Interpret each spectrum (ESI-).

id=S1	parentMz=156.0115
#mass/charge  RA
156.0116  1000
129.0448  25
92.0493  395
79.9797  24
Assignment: Unknown. Observed at 0.5 min. CE 30.

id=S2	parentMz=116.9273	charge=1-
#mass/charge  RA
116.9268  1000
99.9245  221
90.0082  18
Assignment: No annotation. Observed at 0.5 min. CE 30.

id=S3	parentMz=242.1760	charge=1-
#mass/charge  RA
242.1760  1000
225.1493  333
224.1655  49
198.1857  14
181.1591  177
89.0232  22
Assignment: Ion C13H24NO3-, likely [M-H]- of C13H25NO3; structure open. Class: Fatty Acyls. (p = 1.00). Observed at 0.4 min. CE 30.
Chance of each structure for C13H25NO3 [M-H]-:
  13-amino-13-oxotridecanoic acid, NC(=O)CCCCCCCCCCCC(=O)O (in silico): 17%
  something else: 83%
Peaks:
  242.1760 C13H24NO3- precursor
  225.1493 C13H21O3-
  224.1655 C13H22NO2-
  198.1857 C12H24NO-
  181.1591 C12H21O-

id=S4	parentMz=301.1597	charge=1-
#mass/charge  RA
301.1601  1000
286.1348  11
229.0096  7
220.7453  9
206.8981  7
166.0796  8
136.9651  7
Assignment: Unknown. Observed at 1.5 min. CE 30.

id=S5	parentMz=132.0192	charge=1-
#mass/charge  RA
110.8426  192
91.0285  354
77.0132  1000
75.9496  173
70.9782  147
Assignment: No annotation. Observed at 0.8 min. CE 30.

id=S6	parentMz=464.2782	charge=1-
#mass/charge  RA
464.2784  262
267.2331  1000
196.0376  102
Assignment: [M-H]- of LPE 17:1, C22H44NO7P (rule-based lipid annotation). Observed at 1.2 min. CE 30.
Peaks:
  464.2784 C22H43NO7P- precursor
  267.2331 C17H31O2-
  196.0376 C5H11NO5P-

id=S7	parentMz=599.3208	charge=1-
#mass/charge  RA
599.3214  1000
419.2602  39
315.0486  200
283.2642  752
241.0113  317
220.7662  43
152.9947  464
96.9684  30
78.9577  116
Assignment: LPI 18:0, C27H53O12P, [M-H]-; lysophosphatidylinositol by its class-specific fragments. The spectrum gives chain length, not branching or attachment site. Observed at 1.3 min. CE 30.
Peaks:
  599.3214 C27H52O12P- precursor
  315.0486 C9H16O10P-
  283.2642 C18H35O2-
  241.0113 C6H10O8P-

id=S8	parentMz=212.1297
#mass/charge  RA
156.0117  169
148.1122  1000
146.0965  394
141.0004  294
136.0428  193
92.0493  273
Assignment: Not annotated. Observed at 0.6 min. CE 30.

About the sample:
Organism: Homo sapiens
Acquired on: Thermo Q Exactive HF hybrid Orbitrap
This injection: genotype: HADHA mutant; treatment: fatty acid supplementation; method: reversed phase C18, negative mode; mass range: lowmz; material: iPSC-derived cardiomyocytes; time: 6 days
Project: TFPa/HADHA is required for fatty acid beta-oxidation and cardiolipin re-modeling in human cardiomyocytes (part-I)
